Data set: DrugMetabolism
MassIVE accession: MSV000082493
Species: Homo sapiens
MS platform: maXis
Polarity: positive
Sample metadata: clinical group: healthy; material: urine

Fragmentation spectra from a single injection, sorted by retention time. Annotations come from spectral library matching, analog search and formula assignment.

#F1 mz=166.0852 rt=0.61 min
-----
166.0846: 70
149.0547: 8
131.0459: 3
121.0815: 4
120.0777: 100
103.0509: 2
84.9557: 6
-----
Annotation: No confident match or formula.

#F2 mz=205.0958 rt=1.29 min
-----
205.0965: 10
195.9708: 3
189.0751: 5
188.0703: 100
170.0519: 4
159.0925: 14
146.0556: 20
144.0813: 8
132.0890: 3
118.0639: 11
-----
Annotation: Level 2: Tryptophan | C11H12N2O2 | [M+H]+ | NC(Cc1c[nH]c2ccccc12)C(=O)O The isomer O=C(O)CNCc1c[nH]c2ccccc12 fits about as well. Class: Indoles and derivatives.
Assigned peaks: 205.0965: precursor | 188.0703: C11H10NO2+ (loss of NH3) | 159.0925: C10H11N2+ (loss of CH2O2) | 144.0813: C10H10N+ (loss of CH3NO2) | 118.0639: C8H8N+ (loss of C3H5NO2)

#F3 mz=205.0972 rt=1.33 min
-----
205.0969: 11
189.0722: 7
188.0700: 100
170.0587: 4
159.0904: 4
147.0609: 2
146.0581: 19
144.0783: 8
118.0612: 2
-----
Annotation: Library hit: Tryptophan; C11H12N2O2; [M+H]+; NC(Cc1c[nH]c2ccccc12)C(=O)O. Could also be O=C(O)CNCc1c[nH]c2ccccc12. Compound class: Organoheterocyclic compounds / Indoles and derivatives.
Assigned peaks: 205.0969: precursor | 188.0700: C11H10NO2+ (loss of NH3) | 170.0587: C11H8NO+ (loss of H2O + NH3) | 159.0904: C10H11N2+ (loss of CH2O2) | 146.0581: C9H8NO+ (loss of C2H5NO)

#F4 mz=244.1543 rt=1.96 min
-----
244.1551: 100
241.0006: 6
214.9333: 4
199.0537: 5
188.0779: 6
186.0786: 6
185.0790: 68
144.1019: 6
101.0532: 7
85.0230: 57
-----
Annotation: The ion is C12H22NO4+. Likely class: Fatty Acyls. Confidence 1.00.
Assigned peaks: 244.1551: precursor | 185.0790: C9H13O4+ (loss of C3H9N) | 144.1019: C7H14NO2+

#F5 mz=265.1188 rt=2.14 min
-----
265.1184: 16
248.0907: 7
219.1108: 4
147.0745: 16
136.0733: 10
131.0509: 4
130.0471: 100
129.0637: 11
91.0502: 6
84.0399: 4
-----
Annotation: Phenylacetylglutamine, C13H16N2O4, [M+H]+, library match (level 2). SMILES N=C(O)CCC(N=C(O)Cc1ccccc1)C(=O)O. (Organic acids and derivatives / Carboxylic acids and derivatives).
Assigned peaks: 265.1184: precursor | 248.0907: C13H14NO4+ (loss of NH3) | 147.0745: C5H11N2O3+ | 129.0637: C5H9N2O2+ | 91.0502: C2H7N2O2+

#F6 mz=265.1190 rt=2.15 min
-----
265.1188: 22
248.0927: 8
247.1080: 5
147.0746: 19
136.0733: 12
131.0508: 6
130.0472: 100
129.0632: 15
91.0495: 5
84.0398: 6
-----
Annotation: C13H16N2O4, seen as [M+H]+. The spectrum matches Phenylacetylglutamine, OC(Cc1ccccc1)=NC(CCC(=N)O)C(=O)O (MSI level 2). (Organic acids and derivatives > Carboxylic acids and derivatives).
Assigned peaks: 265.1188: precursor | 248.0927: C13H14NO4+ (loss of NH3) | 247.1080: C13H15N2O3+ (loss of H2O) | 147.0746: C5H11N2O3+ | 91.0495: C2H7N2O2+

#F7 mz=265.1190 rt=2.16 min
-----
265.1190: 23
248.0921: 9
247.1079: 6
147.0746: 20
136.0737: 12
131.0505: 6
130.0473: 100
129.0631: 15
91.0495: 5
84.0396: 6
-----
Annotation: Level 2: Phenylacetylglutamine | C13H16N2O4 | [M+H]+ | N=C(O)CCC(N=C(O)Cc1ccccc1)C(=O)O.
Assigned peaks: 265.1190: precursor | 248.0921: C13H14NO4+ (loss of NH3) | 247.1079: C13H15N2O3+ (loss of H2O) | 147.0746: C5H11N2O3+ | 136.0737: C8H10NO+ from *N=C(O)Cc1ccccc1 | 91.0495: C2H7N2O2+

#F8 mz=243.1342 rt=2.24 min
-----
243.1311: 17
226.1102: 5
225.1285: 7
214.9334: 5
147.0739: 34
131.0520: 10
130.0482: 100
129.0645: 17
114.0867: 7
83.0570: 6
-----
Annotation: C11H19N2O4+; most likely C11H18N2O4 as [M+H]+. No structure assigned. Likely class: Carboxylic acids and derivatives. Confidence 0.95.
Assigned peaks: 243.1311: precursor | 130.0482: C5H8NO3+ | 129.0645: C5H9N2O2+

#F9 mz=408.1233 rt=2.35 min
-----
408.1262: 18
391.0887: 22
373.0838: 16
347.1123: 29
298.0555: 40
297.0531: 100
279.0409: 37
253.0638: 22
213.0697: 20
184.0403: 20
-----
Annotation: Formula C16H20F3N3O4S ([M+H]+), rings plus double bonds: 7. No structure assigned.
Assigned peaks: 391.0887: C16H18F3N2O4S+ (loss of NH3) | 373.0838: C16H16F3N2O3S+ (loss of H2O + NH3)

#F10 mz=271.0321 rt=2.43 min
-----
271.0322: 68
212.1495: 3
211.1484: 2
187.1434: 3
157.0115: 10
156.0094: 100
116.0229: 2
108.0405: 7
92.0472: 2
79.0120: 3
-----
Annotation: [M+H]+ of sulfamethizole (C9H10N4O2S2); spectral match. Cc1nnc(NS(=O)(=O)c2ccc(N)cc2)s1

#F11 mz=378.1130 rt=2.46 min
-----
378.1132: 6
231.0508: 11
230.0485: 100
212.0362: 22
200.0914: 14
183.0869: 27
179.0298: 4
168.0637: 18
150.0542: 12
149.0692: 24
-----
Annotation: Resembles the [M+H]+ spectrum of 5-hydroxyomeprazole (COc1ccc2[nH]c(S(=O)Cc3ncc(CO)c(OC)c3C)nc2c1, m/z 362.1169); the precursor differs by +O. Ion C17H20N3O5S+, neutral C17H19N3O5S. Likely change: an extra oxygen (hydroxylated or oxidized form).
Assigned peaks: 378.1132: precursor | 230.0485: C9H12NO4S+ | 212.0362: C9H10NO3S+ | 200.0914: C9H14NO4+ | 168.0637: C8H10NO3+ | 150.0542: C8H8NO2+ | 149.0692: C8H9N2O+

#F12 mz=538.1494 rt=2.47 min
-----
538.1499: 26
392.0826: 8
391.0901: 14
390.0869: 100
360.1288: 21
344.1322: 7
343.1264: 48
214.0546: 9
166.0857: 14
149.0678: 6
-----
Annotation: [M+H]+ of C23H27N3O10S; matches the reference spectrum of COc1ccc2[nH]c(S(=O)Cc3ncc(COC4OC(C(=O)O)C(O)C(O)C4O)c(OC)c3C)nc2c1. Regioisomers cannot be ruled out by MS2.
Assigned peaks: 538.1499: precursor | 214.0546: C5H12NO8+ | 166.0857: C9H12NO2+

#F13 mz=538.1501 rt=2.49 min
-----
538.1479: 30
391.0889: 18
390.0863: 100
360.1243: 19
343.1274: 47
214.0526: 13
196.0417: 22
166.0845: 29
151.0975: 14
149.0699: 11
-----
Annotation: C23H27N3O10S, [M+H]+: COc1ccc2[nH]c(S(=O)Cc3ncc(COC4OC(C(=O)O)C(O)C(O)C4O)c(OC)c3C)nc2c1 or an isomer (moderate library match).
Assigned peaks: 538.1479: precursor | 196.0417: C9H10NO2S+ | 166.0845: C9H12NO2+ | 151.0975: C6H15O4+ | 149.0699: C8H9N2O+

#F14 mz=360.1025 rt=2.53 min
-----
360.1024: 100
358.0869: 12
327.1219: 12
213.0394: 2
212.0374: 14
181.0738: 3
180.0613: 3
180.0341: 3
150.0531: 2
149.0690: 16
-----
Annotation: Formula C17H17N3O4S, ion [M+H]+. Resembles Omeprazole sulfide 5-carboxylic acid (COc1ccc2[nH]c(SCc3ncc(C(=O)O)c(OC)c3C)nc2c1) but not peak for peak; possibly an isomer.
Assigned peaks: 360.1024: precursor | 212.0374: C9H10NO3S+ | 181.0738: C12H9N2+ | 150.0531: C8H8NO2+ | 149.0690: C8H9N2O+

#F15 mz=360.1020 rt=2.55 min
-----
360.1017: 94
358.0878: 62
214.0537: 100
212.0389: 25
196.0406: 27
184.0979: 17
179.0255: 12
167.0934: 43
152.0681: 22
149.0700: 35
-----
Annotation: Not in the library, but it fragments like 5-hydroxyomeprazole (COc1ccc2[nH]c(S(=O)Cc3ncc(CO)c(OC)c3C)nc2c1) offset by -2.0157 = -H2. Formula C17H17N3O4S, [M+H]+. The scaffold is a hypothesis.
Assigned peaks: 360.1017: precursor | 214.0537: C9H12NO3S+ | 196.0406: C9H10NO2S+ | 179.0255: C8H7N2OS+ | 149.0700: C8H9N2O+

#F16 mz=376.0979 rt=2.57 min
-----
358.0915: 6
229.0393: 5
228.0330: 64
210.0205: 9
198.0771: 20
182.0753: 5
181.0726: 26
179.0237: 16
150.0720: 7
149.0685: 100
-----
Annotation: Level 2: C17H17N3O5S | [M+H]+ | COc1ccc2[nH]c(S(=O)Cc3ncc(C(=O)O)c(OC)c3C)nc2c1.
Assigned peaks: 228.0330: C9H10NO4S+ from *S(=O)Cc1ncc(C(=O)O)c(OC)c1C | 210.0205: C9H8NO3S+

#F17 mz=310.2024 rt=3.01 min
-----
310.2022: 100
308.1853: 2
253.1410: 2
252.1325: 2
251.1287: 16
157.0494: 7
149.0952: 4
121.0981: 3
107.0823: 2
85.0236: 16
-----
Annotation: The ion is C17H28NO4+. Likely class: Fatty Acyls. Confidence 0.92.
Assigned peaks: 310.2022: precursor | 253.1410: C14H21O4+ (loss of C3H7N) | 251.1287: C14H19O4+ (loss of C3H9N) | 157.0494: C7H9O4+ | 149.0952: C10H13O+

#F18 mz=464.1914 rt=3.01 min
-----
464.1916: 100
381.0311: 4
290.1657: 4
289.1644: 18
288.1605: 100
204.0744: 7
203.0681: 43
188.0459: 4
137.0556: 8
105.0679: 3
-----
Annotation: C23H30NO9+; most likely C23H29NO9 as [M+H]+. No structure assigned. Likely class: Organooxygen compounds. Confidence 0.92.
Assigned peaks: 464.1916: precursor | 288.1605: C17H22NO3+ | 203.0681: C12H11O3+
Ranked candidates for C23H29NO9 [M+H]+: COc1cc(C=CC=CC(=O)N2CCCCC2)ccc1OC1OC(C(=O)O)C(O)C(O)C1O (in silico) 0.20 | other 0.80

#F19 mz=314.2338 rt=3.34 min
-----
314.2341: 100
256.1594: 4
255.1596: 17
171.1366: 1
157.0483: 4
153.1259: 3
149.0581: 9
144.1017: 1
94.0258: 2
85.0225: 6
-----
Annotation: The ion is C17H32NO4+. Likely class: Fatty Acyls. Confidence 1.00.
Assigned peaks: 314.2341: precursor | 255.1596: C14H23O4+ (loss of C3H9N) | 171.1366: C10H19O2+ | 157.0483: C7H9O4+ | 153.1259: C10H17O+ | 149.0581: C9H9O2+ | 144.1017: C7H14NO2+

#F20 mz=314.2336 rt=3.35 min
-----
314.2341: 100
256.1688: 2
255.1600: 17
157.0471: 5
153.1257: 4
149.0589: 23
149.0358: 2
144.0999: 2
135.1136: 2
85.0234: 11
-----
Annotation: The ion is C17H32NO4+. Confidence 0.96.
Assigned peaks: 314.2341: precursor | 255.1600: C14H23O4+ (loss of C3H9N) | 153.1257: C10H17O+ | 149.0589: C9H9O2+ | 144.0999: C7H14NO2+

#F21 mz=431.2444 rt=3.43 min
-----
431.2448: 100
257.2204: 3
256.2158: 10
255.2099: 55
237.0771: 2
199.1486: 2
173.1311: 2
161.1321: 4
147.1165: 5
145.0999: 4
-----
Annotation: The ion is C25H35O6+. Confidence 0.98.
Assigned peaks: 431.2448: precursor | 255.2099: C19H27+ | 199.1486: C15H19+ | 173.1311: C13H17+ | 161.1321: C12H17+ | 147.1165: C11H15+ | 145.0999: C11H13+
Ranked candidates for C25H38O8 [M+H-2H2O]+: Androsterone glucuronide, CC12CCC3C(CCC4CC(OC5OC(C(=O)O)C(O)C(O)C5O)CCC43C)C1CCC2=O 0.30 | other 0.70

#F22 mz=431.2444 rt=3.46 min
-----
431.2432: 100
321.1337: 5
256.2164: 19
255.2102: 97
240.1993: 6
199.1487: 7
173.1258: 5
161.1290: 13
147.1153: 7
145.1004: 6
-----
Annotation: The ion is C25H35O6+. Likely class: Steroids and steroid derivatives. Confidence 0.98.
Assigned peaks: 431.2432: precursor | 321.1337: C17H21O6+ | 255.2102: C19H27+ | 199.1487: C15H19+ | 147.1153: C11H15+ | 145.1004: C11H13+
Ranked candidates for C25H38O8 [M+H-2H2O]+: Androsterone glucuronide, CC12CCC3C(CCC4CC(OC5OC(C(=O)O)C(O)C(O)C5O)CCC43C)C1CCC2=O 0.30 | other 0.70

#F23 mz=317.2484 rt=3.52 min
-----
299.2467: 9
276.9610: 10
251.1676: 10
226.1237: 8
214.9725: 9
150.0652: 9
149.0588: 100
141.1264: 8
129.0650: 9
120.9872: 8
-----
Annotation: Not annotated.

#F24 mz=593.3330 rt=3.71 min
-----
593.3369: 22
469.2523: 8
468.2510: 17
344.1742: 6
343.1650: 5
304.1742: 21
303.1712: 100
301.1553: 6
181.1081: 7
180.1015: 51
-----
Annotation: C33H45N4O6+; most likely C33H44N4O6 as [M+H]+. No structure assigned. Likely class: Tetrapyrroles and derivatives. Confidence 0.97.
Assigned peaks: 593.3369: precursor | 344.1742: C22H22N3O+ | 180.1015: C10H14NO2+
Ranked candidates for C33H44N4O6 [M+H]+: Urobilinogen, CCC1=C(C)C(Cc2[nH]c(Cc3[nH]c(CC4NC(=O)C(C)=C4CC)c(C)c3CCC(=O)O)c(CCC(=O)O)c2C)NC1=O 0.47 | CCC1=C(C)C(Cc2[nH]c(Cc3[nH]c(CC4NC(=O)C(CC)=C4C)c(C)c3CCC(=O)O)c(CCC(=O)O)c2C)NC1=O 0.14 | other 0.39

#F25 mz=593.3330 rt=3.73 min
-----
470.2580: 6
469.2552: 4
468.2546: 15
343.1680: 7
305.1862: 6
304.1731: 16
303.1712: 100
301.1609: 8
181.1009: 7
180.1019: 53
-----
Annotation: C33H45N4O6+; most likely C33H44N4O6 as [M+H]+. No structure assigned. Likely class: Tetrapyrroles and derivatives. Confidence 0.95.
Assigned peaks: 470.2580: C26H36N3O5+ | 468.2546: C31H34NO3+ | 343.1680: C24H23O2+ | 301.1609: C15H25O6+ | 181.1009: C14H13+ | 180.1019: C10H14NO2+
Ranked candidates for C33H44N4O6 [M+H]+: Urobilinogen, CCC1=C(C)C(Cc2[nH]c(Cc3[nH]c(CC4NC(=O)C(C)=C4CC)c(C)c3CCC(=O)O)c(CCC(=O)O)c2C)NC1=O 0.47 | CCC1=C(C)C(Cc2[nH]c(Cc3[nH]c(CC4NC(=O)C(CC)=C4C)c(C)c3CCC(=O)O)c(CCC(=O)O)c2C)NC1=O 0.14 | other 0.39

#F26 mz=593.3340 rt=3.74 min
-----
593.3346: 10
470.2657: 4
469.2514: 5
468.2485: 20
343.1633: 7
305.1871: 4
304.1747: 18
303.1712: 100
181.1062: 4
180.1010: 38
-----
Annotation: C33H45N4O6+; most likely C33H44N4O6 as [M+H]+. No structure assigned. Likely class: Tetrapyrroles and derivatives. Confidence 0.97.
Assigned peaks: 593.3346: precursor | 180.1010: C10H14NO2+
Ranked candidates for C33H44N4O6 [M+H]+: Urobilinogen, CCC1=C(C)C(Cc2[nH]c(Cc3[nH]c(CC4NC(=O)C(C)=C4CC)c(C)c3CCC(=O)O)c(CCC(=O)O)c2C)NC1=O 0.47 | CCC1=C(C)C(Cc2[nH]c(Cc3[nH]c(CC4NC(=O)C(CC)=C4C)c(C)c3CCC(=O)O)c(CCC(=O)O)c2C)NC1=O 0.14 | other 0.39

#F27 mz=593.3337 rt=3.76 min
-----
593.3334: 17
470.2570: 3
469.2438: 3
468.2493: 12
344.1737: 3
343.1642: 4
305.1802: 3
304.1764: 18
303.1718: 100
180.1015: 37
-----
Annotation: C33H45N4O6+; most likely C33H44N4O6 as [M+H]+. No structure assigned. Likely class: Tetrapyrroles and derivatives. Confidence 0.98.
Assigned peaks: 593.3334: precursor | 180.1015: C10H14NO2+
Ranked candidates for C33H44N4O6 [M+H]+: Urobilinogen, CCC1=C(C)C(Cc2[nH]c(Cc3[nH]c(CC4NC(=O)C(C)=C4CC)c(C)c3CCC(=O)O)c(CCC(=O)O)c2C)NC1=O 0.47 | CCC1=C(C)C(Cc2[nH]c(Cc3[nH]c(CC4NC(=O)C(CC)=C4C)c(C)c3CCC(=O)O)c(CCC(=O)O)c2C)NC1=O 0.14 | other 0.39

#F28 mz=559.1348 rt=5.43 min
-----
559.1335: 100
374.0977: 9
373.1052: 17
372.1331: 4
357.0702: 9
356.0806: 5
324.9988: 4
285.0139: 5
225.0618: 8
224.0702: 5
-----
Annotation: No annotation.

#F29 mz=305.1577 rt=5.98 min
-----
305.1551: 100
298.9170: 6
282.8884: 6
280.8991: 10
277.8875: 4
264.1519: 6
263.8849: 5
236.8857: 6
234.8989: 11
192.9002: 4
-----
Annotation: No confident match or formula.

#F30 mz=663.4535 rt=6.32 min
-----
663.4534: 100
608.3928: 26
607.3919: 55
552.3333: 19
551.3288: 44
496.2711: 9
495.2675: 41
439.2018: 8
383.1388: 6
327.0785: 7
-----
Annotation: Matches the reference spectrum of Tris(2,4-di-tert-butylphenyl)phosphate. Formula C42H63O4P, ion [M+H]+, structure CC(C)(C)c1ccc(OP(=O)(Oc2ccc(C(C)(C)C)cc2C(C)(C)C)Oc2ccc(C(C)(C)C)cc2C(C)(C)C)c(C(C)(C)C)c1. Class: Organic acids and derivatives / Organic phosphoric acids and derivatives.
Assigned peaks: 663.4534: precursor | 607.3919: C38H56O4P+ (loss of C4H8) | 551.3288: C34H48O4P+ | 495.2675: C30H40O4P+ | 439.2018: C26H32O4P+ | 383.1388: C22H24O4P+

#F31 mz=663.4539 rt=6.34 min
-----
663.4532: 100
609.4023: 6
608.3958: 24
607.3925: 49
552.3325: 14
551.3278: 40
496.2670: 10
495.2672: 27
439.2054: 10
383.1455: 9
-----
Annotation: Tris(2,4-di-tert-butylphenyl)phosphate, C42H63O4P, [M+H]+, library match (level 2). SMILES CC(C)(C)c1ccc(OP(=O)(Oc2ccc(C(C)(C)C)cc2C(C)(C)C)Oc2ccc(C(C)(C)C)cc2C(C)(C)C)c(C(C)(C)C)c1. Compound class: Organic acids and derivatives / Organic phosphoric acids and derivatives.
Assigned peaks: 663.4532: precursor | 609.4023: C38H58O4P+ (loss of C4H6) | 607.3925: C38H56O4P+ (loss of C4H8) | 551.3278: C34H48O4P+ | 495.2672: C30H40O4P+ | 439.2054: C26H32O4P+
